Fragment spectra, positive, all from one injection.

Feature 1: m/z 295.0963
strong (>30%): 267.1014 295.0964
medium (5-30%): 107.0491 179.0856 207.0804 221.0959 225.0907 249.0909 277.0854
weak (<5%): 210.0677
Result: Ion formula C18H15O4+; adduct and structure open. Retention time: 4.5 min.
Fragment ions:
- 295.0964 C18H15O4+ (precursor)
- 277.0854 C18H13O3+ (H2O lost)
- 267.1014 C17H15O3+ (CO lost)
- 249.0909 C17H13O2+ (CH2O2 lost)
- 225.0907 C15H13O2+ (C3H2O2 lost)
- 221.0959 C16H13O+ (C2H2O3 lost)
- 210.0677 C14H10O2+•
- 207.0804 C15H11O+ (C3H4O3 lost)
- 179.0856 C14H11+ (C4H4O4 lost)
- 107.0491 C7H7O+ (C11H8O3 lost)

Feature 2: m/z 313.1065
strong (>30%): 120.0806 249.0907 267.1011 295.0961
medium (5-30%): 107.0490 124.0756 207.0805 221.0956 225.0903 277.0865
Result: Level 4: C18H17O5+. Retention time: 4.5 min.
Fragment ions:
- 295.0961 C18H15O4+ (H2O lost)
- 277.0865 C18H13O3+ (2 H2O lost)
- 267.1011 C17H15O3+ (CH2O2 lost)
- 249.0907 C17H13O2+ (CH2O2 + H2O lost)
- 225.0903 C15H13O2+ (C3H4O3 lost)
- 221.0956 C16H13O+ (C2H4O4 lost)
- 207.0805 C15H11O+ (C3H6O4 lost)
- 107.0490 C7H7O+

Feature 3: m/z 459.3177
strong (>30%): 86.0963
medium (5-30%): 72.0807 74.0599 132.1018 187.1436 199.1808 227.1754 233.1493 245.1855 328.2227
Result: Likely formula C22H42N4O6 ([M+H]+, ion C22H43N4O6+). Class: Polypeptides. Retention time: 4.5 min.
Fragment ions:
- 328.2227 C16H30N3O4+ (C6H13NO2 lost)
- 245.1855 C12H25N2O3+
- 233.1493 C10H21N2O4+
- 227.1754 C12H23N2O2+
- 199.1808 C11H23N2O+
- 187.1436 C9H19N2O2+
- 132.1018 C6H14NO2+
- 86.0963 C5H12N+
- 74.0599 C3H8NO+
- 72.0807 C4H10N+

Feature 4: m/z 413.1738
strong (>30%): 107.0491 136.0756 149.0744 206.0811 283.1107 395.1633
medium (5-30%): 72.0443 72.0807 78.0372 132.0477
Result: Likely formula C19H28N2O6S ([M+H]+, ion C19H29N2O6S+). Class: Carboxylic acids and derivatives. Retention time: 4.5 min.
Candidates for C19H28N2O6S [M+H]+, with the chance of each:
- CC(C)(CO)C(O)C(=O)NCCC(=O)NCCSC(=O)Cc1ccc(O)cc1 (in silico), p=0.18
- not listed, p=0.82
Fragment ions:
- 395.1633 C19H27N2O5S+ (H2O lost)
- 283.1107 C13H19N2O3S+ (C6H10O3 lost)
- 206.0811 C11H12NO3+
- 149.0744 C5H13N2OS+
- 136.0756 C8H10NO+
- 132.0477 C5H10NOS+
- 107.0491 C7H7O+
- 78.0372 C2H8NS+
- 72.0807 C4H10N+
- 72.0443 C3H6NO+

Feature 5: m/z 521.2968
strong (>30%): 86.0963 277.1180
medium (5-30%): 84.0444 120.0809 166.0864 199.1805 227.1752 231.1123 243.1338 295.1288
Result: Likely formula C26H40N4O7 ([M+H]+, ion C26H41N4O7+). Retention time: 4.5 min.
Candidates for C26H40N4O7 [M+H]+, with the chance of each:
- CCC(C)C(N)C(=O)NC(C(=O)NC(CCC(=O)O)C(=O)NC(Cc1ccccc1)C(=O)O)C(C)CC (in silico), p=0.11
- CCC(C)C(N)C(=O)NC(CC(C)C)C(=O)NC(CCC(=O)O)C(=O)NC(Cc1ccccc1)C(=O)O (in silico), p=0.04
- CCC(C)C(NC(=O)C(N)CC(C)C)C(=O)NC(CCC(=O)O)C(=O)NC(Cc1ccccc1)C(=O)O (in silico), p=0.04
- not listed, p=0.81
Fragment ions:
- 295.1288 C14H19N2O5+
- 277.1180 C14H17N2O4+
- 243.1338 C11H19N2O4+
- 231.1123 C13H15N2O2+
- 227.1752 C12H23N2O2+
- 199.1805 C11H23N2O+
- 166.0864 C9H12NO2+
- 120.0809 C8H10N+
- 86.0963 C5H12N+
- 84.0444 C4H6NO+

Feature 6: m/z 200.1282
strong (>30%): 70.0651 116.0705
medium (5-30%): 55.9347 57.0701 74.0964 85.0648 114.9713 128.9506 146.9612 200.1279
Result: Likely formula C10H17NO3 ([M+H]+, ion C10H18NO3+). Class: Carboxylic acids and derivatives. Retention time: 4.5 min.
Candidates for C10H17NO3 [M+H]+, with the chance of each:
- 1-(3-methylbutanoyl)pyrrolidine-2-carboxylic acid, CC(C)CC(=O)N1CCCC1C(=O)O, p=0.23
- 1-(2-methylbutanoyl)pyrrolidine-2-carboxylic acid, CCC(C)C(=O)N1CCCC1C(=O)O, p=0.05
- 1-pentanoylpyrrolidine-2-carboxylic acid, CCCCC(=O)N1CCCC1C(=O)O (in silico), p=0.03
- not listed, p=0.69
Fragment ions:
- 200.1279 C10H18NO3+ (precursor)
- 116.0705 C5H10NO2+ (C5H8O lost)
- 85.0648 C5H9O+ (C5H9NO2 lost)
- 74.0964 C4H12N+ (C6H6O3 lost)
- 70.0651 C4H8N+ (C6H10O3 lost)
- 57.0701 C4H9+ (C6H9NO3 lost)

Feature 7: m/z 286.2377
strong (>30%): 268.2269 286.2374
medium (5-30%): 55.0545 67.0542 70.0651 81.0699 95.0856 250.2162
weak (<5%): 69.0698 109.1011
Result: Likely formula C16H31NO3 ([M+H]+, ion C16H32NO3+). Retention time: 4.5 min.
Candidates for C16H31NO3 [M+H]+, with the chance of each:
- CC1NC(CCCCCCCCCC(=O)O)CCC1O (in silico), p=0.19
- not listed, p=0.81
Fragment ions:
- 286.2374 C16H32NO3+ (precursor)
- 268.2269 C16H30NO2+ (H2O lost)
- 250.2162 C16H28NO+ (2 H2O lost)
- 109.1011 C8H13+ (C8H19NO3 lost)
- 95.0856 C7H11+ (C9H21NO3 lost)
- 81.0699 C6H9+
- 70.0651 C4H8N+
- 69.0698 C5H9+
- 67.0542 C5H7+
- 55.0545 C4H7+

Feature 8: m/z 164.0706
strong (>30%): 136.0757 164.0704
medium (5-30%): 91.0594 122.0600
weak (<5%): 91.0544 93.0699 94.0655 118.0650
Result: Ion formula C9H10NO2+; adduct and structure open. Retention time: 4.5 min.
Candidates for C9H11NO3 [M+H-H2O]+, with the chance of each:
- 3-(2-amino-3-hydroxyphenyl)propanoic acid, Nc1c(O)cccc1CCC(=O)O, p=0.17
- not listed, p=0.83
Fragment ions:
- 164.0704 C9H10NO2+ (precursor)
- 136.0757 C8H10NO+ (CO lost)
- 122.0600 C7H8NO+ (C2H2O lost)
- 118.0650 C8H8N+ (CH2O2 lost)
- 94.0655 C6H8N+ (C3H2O2 lost)
- 93.0699 C7H9+ (C2HNO2 lost)
- 91.0544 C7H7+ (C2H3NO2 lost)

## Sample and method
Species: Mus musculus
Instrument: Q Exactive
Study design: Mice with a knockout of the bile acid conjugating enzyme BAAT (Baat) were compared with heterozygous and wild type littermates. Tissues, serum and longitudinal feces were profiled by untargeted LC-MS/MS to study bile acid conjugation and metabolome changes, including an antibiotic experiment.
Extract: 70% methanol
Material: feces
Genotype: heterozygous Baat knockout
Study: BAAT knockout mouse metabolome
Repository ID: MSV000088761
